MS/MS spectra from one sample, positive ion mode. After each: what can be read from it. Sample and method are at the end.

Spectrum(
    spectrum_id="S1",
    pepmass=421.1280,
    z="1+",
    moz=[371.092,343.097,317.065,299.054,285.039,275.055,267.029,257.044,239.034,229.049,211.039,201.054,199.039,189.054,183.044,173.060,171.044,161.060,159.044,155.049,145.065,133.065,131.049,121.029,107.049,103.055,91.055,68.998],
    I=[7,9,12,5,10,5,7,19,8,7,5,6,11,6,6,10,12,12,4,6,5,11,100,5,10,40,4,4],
    label=["C23H15O5+ (loss of CH6O2)","C22H15O4+ (loss of C2H6O3)","C16H13O7+","C16H11O6+","C15H9O6+","C14H11O6+","","C14H9O5+","","C13H9O4+","C13H7O3+","C12H9O3+","C12H7O3+","C11H9O3+","C12H7O2+","C11H9O2+","C11H7O2+","C10H9O2+","C10H7O2+","C11H7O+","C10H9O+","C9H9O+","C9H7O+","C7H5O2+","C7H7O+","C8H7+","",""]
)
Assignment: The ion is C24H21O7+. (p = 0.96). Energy setting: 27.5.

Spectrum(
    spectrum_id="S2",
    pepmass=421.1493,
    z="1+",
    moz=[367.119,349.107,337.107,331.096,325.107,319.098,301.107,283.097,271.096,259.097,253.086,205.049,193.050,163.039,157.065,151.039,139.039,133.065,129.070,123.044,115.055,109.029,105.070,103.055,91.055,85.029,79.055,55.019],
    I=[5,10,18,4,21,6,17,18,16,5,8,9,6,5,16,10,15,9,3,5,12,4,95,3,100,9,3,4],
    label=["C21H19O6+ (loss of 3 H2O)","C21H17O5+ (loss of H8O4)","C20H17O5+ (loss of CH8O4)","C21H15O4+ (loss of H10O5)","C19H17O5+ (loss of C2H8O4)","C20H15O4+","C17H17O5+","C17H15O4+","C16H15O4+","C15H15O4+","C16H13O3+","C11H9O4+","C10H9O4+","C9H7O3+","C11H9O+","C8H7O3+","C7H7O3+","C9H9O+","","C7H7O2+","C9H7+","C6H5O2+","C8H9+","","C7H7+","C4H5O2+","",""]
)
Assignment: Likely formula C21H24O9 ([M+H]+, ion C21H25O9+). Likely class: Linear 1,3-diarylpropanoids. (p = 0.99). Energy setting: 27.5.
Chance of each structure for C21H24O9 [M+H]+: O=C(CCc1ccccc1)c1c(O)cc(O)c(C2OC(CO)C(O)C(O)C2O)c1O (47%) | 4-Deoxyphloridzin, O=C(CCc1ccccc1)c1c(O)cc(O)cc1OC1OC(CO)C(O)C(O)C1O (4%) | not listed (49%)

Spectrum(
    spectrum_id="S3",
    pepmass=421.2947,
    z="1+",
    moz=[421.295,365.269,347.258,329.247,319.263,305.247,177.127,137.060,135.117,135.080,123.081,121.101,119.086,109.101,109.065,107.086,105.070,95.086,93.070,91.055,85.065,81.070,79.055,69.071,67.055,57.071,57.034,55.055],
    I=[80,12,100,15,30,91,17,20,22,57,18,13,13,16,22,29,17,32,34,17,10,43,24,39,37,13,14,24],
    label=["precursor","C22H37O4+ (loss of C3H4O)","C22H35O3+ (loss of C3H6O2)","C22H33O2+ (loss of C3H8O3)","C21H35O2+","C20H33O2+","C12H17O+","C8H9O2+","C10H15+","C9H11O+","C8H11O+","C9H13+","C9H11+","C8H13+","C7H9O+","C8H11+","C8H9+","C7H11+","C7H9+","C7H7+","C5H9O+","C6H9+","C6H7+","C5H9+","C5H7+","C4H9+","C3H5O+","C4H7+"]
)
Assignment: The ion is C25H41O5+. (p = 0.98). Energy setting: 27.5.

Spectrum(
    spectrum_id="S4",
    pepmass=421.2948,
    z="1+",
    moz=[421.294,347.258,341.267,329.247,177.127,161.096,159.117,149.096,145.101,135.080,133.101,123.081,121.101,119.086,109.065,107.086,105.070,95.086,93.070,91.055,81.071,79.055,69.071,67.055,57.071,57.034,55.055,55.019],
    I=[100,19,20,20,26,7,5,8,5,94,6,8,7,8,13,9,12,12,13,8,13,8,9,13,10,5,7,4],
    label=["precursor","C22H35O3+ (loss of C3H6O2)","","C22H33O2+ (loss of C3H8O3)","C12H17O+","C11H13O+","C12H15+","C10H13O+","C11H13+","C9H11O+","C10H13+","C8H11O+","C9H13+","C9H11+","C7H9O+","C8H11+","C8H9+","C7H11+","C7H9+","C7H7+","C6H9+","C6H7+","C5H9+","C5H7+","C4H9+","C3H5O+","C4H7+","C3H3O+"]
)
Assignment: The ion is C25H41O5+. (p = 0.92). Energy setting: 27.5.

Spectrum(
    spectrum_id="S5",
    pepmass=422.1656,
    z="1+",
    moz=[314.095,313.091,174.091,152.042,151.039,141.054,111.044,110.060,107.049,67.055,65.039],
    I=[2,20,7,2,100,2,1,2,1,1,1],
    label=["","C14H17O8+","C11H12NO+","","C8H7O3+","","","","","",""]
)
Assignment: Ion formula probably C17H28NO11+. (p = 0.79). Energy setting: 27.5.
Chance of each structure for C17H24O11 [M+NH4]+: COC(=O)C1=COC(OC2OC(CO)C(O)C(O)C2O)C(C2CO2)C1CC=O (11%) | not listed (89%)

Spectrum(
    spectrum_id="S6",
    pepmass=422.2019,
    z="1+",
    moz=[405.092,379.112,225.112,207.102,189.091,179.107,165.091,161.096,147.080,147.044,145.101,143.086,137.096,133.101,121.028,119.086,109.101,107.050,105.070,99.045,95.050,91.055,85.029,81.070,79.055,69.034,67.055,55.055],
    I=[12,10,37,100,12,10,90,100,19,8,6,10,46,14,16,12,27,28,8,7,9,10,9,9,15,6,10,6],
    label=["","","C12H17O4+","C12H15O3+","C12H13O2+","C11H15O2+","C10H13O2+","C11H13O+","C10H11O+","C9H7O2+","C11H13+","C11H11+","C9H13O+","C10H13+","C7H5O2+","C9H11+","C8H13+","C7H7O+","C8H9+","C5H7O2+","C6H7O+","C7H7+","C4H5O2+","C6H9+","C6H7+","C4H5O+","C5H7+","C4H7+"]
)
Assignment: Likely formula C18H28O10 ([M+NH4]+, ion C18H32NO10+). (p = 0.97). Energy setting: 27.5.
Chance of each structure for C18H28O10 [M+NH4]+: CC(=CC=CCC(C)C(O)CC(=O)O)C(=O)OC1OC(CO)C(O)C(O)C1O (6%) | CC(=CC=CCC(C)C(CC(=O)O)OC1OC(CO)C(O)C(O)C1O)C(=O)O (4%) | not listed (90%)

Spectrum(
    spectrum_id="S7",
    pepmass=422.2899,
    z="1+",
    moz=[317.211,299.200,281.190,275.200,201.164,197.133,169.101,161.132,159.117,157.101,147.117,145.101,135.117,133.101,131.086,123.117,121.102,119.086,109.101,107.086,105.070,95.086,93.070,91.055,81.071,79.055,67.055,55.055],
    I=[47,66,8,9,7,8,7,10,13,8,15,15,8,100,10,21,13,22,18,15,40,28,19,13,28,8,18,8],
    label=["C20H29O3+","","","C18H27O2+","C15H21+","C15H17+","C13H13+","C12H17+","C12H15+","C12H13+","C11H15+","C11H13+","C10H15+","C10H13+","C10H11+","C9H15+","C9H13+","C9H11+","C8H13+","C8H11+","C8H9+","C7H11+","C7H9+","C7H7+","C6H9+","C6H7+","C5H7+","C4H7+"]
)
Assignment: Likely formula C24H36O5 ([M+NH4]+, ion C24H40NO5+). (p = 0.97). Energy setting: 27.5.

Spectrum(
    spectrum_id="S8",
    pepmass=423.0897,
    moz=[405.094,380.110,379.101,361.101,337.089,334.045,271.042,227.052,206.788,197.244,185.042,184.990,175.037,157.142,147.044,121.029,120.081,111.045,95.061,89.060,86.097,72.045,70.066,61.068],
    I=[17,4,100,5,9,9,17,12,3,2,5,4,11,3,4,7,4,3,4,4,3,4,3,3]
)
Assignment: Unknown. Energy setting: 27.5.

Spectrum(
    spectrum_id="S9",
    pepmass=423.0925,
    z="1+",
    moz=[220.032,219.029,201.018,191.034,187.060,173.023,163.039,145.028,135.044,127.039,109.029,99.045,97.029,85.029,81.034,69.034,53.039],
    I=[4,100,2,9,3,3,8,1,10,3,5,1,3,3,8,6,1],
    label=["","C11H7O5+","","C10H7O4+","","","C9H7O3+","","C8H7O2+","","C6H5O2+","","","","C5H5O+","C4H5O+",""]
)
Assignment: Likely formula C19H18O11 ([M+H]+, ion C19H19O11+). Likely class: Coumarins and derivatives. (p = 0.99). Energy setting: 27.5.

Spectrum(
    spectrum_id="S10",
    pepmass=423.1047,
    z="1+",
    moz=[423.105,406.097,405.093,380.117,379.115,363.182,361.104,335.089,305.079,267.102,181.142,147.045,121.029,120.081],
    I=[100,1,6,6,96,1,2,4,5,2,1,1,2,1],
    label=["precursor","","","","C20H20NaO6+ (loss of CO2)","","","C18H16NaO5+ (loss of C3H4O3)","C17H14NaO4+","","","","",""]
)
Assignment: Likely formula C21H20O8 ([M+Na]+, ion C21H20NaO8+). (p = 0.93). Energy setting: 27.5.

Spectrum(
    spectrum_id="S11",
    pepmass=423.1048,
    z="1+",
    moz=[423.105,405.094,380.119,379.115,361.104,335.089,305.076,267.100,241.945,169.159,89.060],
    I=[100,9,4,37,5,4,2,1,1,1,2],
    label=["precursor","C21H18NaO7+ (loss of H2O)","","C20H20NaO6+ (loss of CO2)","C20H18NaO5+ (loss of CH2O3)","C18H16NaO5+ (loss of C3H4O3)","","","","","C4H9O2+"]
)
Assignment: Likely formula C21H20O8 ([M+Na]+, ion C21H20NaO8+). (p = 0.93). Energy setting: 27.5.

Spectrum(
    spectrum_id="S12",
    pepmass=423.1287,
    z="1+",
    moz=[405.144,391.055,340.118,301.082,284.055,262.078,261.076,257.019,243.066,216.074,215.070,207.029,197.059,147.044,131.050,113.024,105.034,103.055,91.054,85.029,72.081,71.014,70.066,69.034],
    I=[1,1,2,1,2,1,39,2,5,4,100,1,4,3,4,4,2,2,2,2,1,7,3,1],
    label=["","","","","","","C14H13O5+","","C14H11O4+","","C13H11O3+","","C13H9O2+","","","C5H5O3+","","","","","","C3H3O2+","",""]
)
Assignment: Likely formula C20H22O10 ([M+H]+, ion C20H23O10+). (p = 0.93). Energy setting: 27.5.
Chance of each structure for C20H22O10 [M+H]+: CC1C(OC2OC(CO)C(O)C(O)C2O)OC2c3c(ccc4ccc(=O)oc34)OC21 (17%) | not listed (83%)

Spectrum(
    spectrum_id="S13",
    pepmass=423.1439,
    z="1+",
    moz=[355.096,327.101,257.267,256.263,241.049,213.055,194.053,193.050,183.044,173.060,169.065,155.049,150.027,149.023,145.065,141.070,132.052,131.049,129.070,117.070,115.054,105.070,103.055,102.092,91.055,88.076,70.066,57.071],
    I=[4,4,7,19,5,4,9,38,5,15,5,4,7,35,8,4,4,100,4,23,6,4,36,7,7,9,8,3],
    label=["","C22H15O3+ (loss of C2H8O4)","","","C14H9O4+","","","C10H9O4+","C12H7O2+","C11H9O2+","C12H9O+","C11H7O+","","C8H5O3+","C10H9O+","C11H9+","","C9H7O+","","C9H9+","C9H7+","","C8H7+","","C7H7+","","",""]
)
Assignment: Likely formula C24H22O7 ([M+H]+, ion C24H23O7+). (p = 0.99). Energy setting: 27.5.

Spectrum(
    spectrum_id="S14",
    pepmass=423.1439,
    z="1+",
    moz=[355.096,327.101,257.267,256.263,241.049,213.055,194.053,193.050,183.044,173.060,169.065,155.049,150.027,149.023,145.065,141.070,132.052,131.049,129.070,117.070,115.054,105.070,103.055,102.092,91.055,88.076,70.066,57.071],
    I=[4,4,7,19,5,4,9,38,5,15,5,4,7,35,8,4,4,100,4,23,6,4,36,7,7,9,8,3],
    label=["","C22H15O3+ (loss of C2H8O4)","","","C14H9O4+","","","C10H9O4+","C12H7O2+","C11H9O2+","C12H9O+","C11H7O+","","C8H5O3+","C10H9O+","C11H9+","","C9H7O+","","C9H9+","C9H7+","","C8H7+","","C7H7+","","",""]
)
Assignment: Likely formula C24H22O7 ([M+H]+, ion C24H23O7+). (p = 0.99). Energy setting: 27.5.

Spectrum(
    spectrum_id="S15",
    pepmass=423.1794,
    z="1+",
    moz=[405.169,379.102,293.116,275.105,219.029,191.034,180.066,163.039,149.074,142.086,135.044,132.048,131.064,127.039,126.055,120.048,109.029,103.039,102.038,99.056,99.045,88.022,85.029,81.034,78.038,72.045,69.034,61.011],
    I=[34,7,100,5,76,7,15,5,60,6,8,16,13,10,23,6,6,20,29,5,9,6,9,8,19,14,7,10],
    label=["C17H29N2O7S+ (loss of H2O)","","C11H21N2O5S+","C11H19N2O4S+","","C10H7O4+","C9H10NO3+","C9H7O3+","C5H13N2OS+","C7H12NO2+","C8H7O2+","C5H10NOS+","C5H11N2S+","C6H7O3+","C6H8NO2+","C4H10NOS+","C6H5O2+","C4H7O3+","C4H8NS+","C4H7N2O+","C5H7O2+","C3H6NS+","C4H5O2+","C5H5O+","C2H8NS+","C3H6NO+","C4H5O+","C2H5S+"]
)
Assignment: Likely formula C17H30N2O8S ([M+H]+, ion C17H31N2O8S+). (p = 0.95). Energy setting: 27.5.
Chance of each structure for C17H30N2O8S [M+H]+: CC(C)(CO)C(O)C(=O)NCCC(=O)NCCSC(=O)CC(O)CCC(=O)O (11%) | CC(O)(CC(=O)O)CC(=O)SCCNC(=O)CCNC(=O)C(O)C(C)(C)CO (in silico) (5%) | not listed (84%)

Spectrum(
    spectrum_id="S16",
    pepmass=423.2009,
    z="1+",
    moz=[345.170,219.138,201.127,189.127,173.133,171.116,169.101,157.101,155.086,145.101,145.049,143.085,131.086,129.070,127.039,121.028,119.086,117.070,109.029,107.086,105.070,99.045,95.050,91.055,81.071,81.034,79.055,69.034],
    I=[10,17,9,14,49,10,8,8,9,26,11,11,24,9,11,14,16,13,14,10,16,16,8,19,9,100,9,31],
    label=["C20H25O5+ (loss of C2H6O3)","C14H19O2+","C14H17O+","C13H17O+","C13H17+","C13H15+","C13H13+","C12H13+","C12H11+","C11H13+","C6H9O4+","C11H11+","C10H11+","C10H9+","C6H7O3+","C7H5O2+","C9H11+","C9H9+","C6H5O2+","C8H11+","C8H9+","C5H7O2+","C6H7O+","C7H7+","C6H9+","C5H5O+","C6H7+","C4H5O+"]
)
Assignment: The ion is C22H31O8+. (p = 0.99). Energy setting: 27.5.

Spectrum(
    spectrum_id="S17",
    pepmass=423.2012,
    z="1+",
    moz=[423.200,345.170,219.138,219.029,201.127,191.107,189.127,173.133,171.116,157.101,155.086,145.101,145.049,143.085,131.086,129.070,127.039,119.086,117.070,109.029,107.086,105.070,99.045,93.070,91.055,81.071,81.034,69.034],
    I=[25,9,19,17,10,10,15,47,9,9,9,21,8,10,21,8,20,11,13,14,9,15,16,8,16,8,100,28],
    label=["precursor","C20H25O5+ (loss of C2H6O3)","C14H19O2+","C11H7O5+","C14H17O+","C12H15O2+","C13H17O+","C13H17+","","C12H13+","C12H11+","C11H13+","C6H9O4+","C11H11+","C10H11+","C10H9+","C6H7O3+","C9H11+","C9H9+","C6H5O2+","C8H11+","C8H9+","C5H7O2+","C7H9+","C7H7+","C6H9+","C5H5O+","C4H5O+"]
)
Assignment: The ion is C22H31O8+. (p = 0.99). Energy setting: 27.5.

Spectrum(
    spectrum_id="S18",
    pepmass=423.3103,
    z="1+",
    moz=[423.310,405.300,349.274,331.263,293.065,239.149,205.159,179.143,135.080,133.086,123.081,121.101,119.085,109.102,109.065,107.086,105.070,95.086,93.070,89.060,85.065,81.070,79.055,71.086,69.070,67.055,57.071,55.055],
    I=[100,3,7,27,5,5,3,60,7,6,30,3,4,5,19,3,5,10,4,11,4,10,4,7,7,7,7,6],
    label=["precursor","C25H41O4+ (loss of H2O)","C22H37O3+ (loss of C3H6O2)","C22H35O2+ (loss of C3H8O3)","","","C14H21O+","C12H19O+","C9H11O+","","C8H11O+","C9H13+","C9H11+","C8H13+","C7H9O+","C8H11+","C8H9+","C7H11+","C7H9+","","C5H9O+","C6H9+","C6H7+","C5H11+","C5H9+","C5H7+","C4H9+","C4H7+"]
)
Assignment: Likely formula C25H42O5 ([M+H]+, ion C25H43O5+). (p = 0.80). Energy setting: 27.5.
Chance of each structure for C25H42O5 [M+H]+: CCCCCc1oc(C=CCCCCCCCCC(=O)OCC(O)CO)c(C)c1C (in silico) (16%) | not listed (84%)

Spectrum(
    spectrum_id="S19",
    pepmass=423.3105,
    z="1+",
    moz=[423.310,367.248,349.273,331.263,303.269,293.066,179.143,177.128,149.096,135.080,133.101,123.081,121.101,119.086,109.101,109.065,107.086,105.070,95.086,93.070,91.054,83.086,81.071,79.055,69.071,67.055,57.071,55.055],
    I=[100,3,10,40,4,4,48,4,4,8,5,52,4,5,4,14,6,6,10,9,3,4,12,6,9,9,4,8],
    label=["precursor","C21H35O5+ (loss of C4H8)","C22H37O3+ (loss of C3H6O2)","C22H35O2+ (loss of C3H8O3)","C21H35O+","","C12H19O+","C12H17O+","C10H13O+","C9H11O+","C10H13+","C8H11O+","C9H13+","C9H11+","C8H13+","C7H9O+","C8H11+","C8H9+","C7H11+","C7H9+","C7H7+","C6H11+","C6H9+","C6H7+","C5H9+","C5H7+","C4H9+","C4H7+"]
)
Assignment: The ion is C25H43O5+. (p = 0.97). Energy setting: 27.5.

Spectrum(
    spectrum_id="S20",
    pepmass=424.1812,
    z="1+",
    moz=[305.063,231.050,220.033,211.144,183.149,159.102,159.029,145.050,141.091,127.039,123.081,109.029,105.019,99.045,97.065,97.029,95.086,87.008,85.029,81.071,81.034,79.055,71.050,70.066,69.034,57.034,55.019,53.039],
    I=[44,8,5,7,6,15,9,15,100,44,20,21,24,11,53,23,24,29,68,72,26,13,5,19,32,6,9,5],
    label=["","C9H11O7+","","","","C8H15O3+","C6H7O5+","C6H9O4+","C8H13O2+","C6H7O3+","C8H11O+","C6H5O2+","C3H5O4+","C5H7O2+","C6H9O+","C5H5O2+","C7H11+","C3H3O3+","C4H5O2+","C6H9+","C5H5O+","C6H7+","C4H7O+","","C4H5O+","C3H5O+","C3H3O+","C4H5+"]
)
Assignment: Likely formula C17H26O11 ([M+NH4]+, ion C17H30NO11+). (p = 0.98). Energy setting: 27.5.

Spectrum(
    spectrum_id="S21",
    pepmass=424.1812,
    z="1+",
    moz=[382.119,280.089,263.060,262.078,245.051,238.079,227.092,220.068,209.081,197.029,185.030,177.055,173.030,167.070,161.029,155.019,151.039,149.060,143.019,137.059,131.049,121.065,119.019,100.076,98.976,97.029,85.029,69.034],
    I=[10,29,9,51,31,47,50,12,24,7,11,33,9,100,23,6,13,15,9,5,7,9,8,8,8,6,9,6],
    label=["","","C6H15O11+","C6H16NO10+","C6H13O10+","","C11H15O5+","","C11H13O4+","C5H9O8+","C4H9O8+","C10H9O3+","C3H9O8+","C9H11O3+","","C3H7O7+","C8H7O3+","C9H9O2+","C2H7O7+","C8H9O2+","C9H7O+","C8H9O+","","","","C5H5O2+","C4H5O2+","C4H5O+"]
)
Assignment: The ion is C17H30NO11+. (p = 1.00). Energy setting: 27.5.

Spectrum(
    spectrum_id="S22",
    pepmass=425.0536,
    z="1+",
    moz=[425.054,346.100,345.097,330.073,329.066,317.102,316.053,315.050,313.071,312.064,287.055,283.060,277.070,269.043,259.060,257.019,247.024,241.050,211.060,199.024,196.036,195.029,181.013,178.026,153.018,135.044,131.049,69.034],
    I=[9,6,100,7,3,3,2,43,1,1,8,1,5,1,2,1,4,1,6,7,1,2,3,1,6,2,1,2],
    label=["precursor","","C18H17O7+ (loss of SO3)","","","","","C16H11O7+","","","C15H11O6+","","C14H13O6+","","","","","","C10H11O5+","C8H7O6+","","","","","C7H5O4+","","",""]
)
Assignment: Ion formula probably C18H17O10S+. Likely class: Flavonoids. (p = 0.63). Energy setting: 27.5.

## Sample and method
Organism listed for the study: Scutellaria barbata
MS platform: Q Exactive
Data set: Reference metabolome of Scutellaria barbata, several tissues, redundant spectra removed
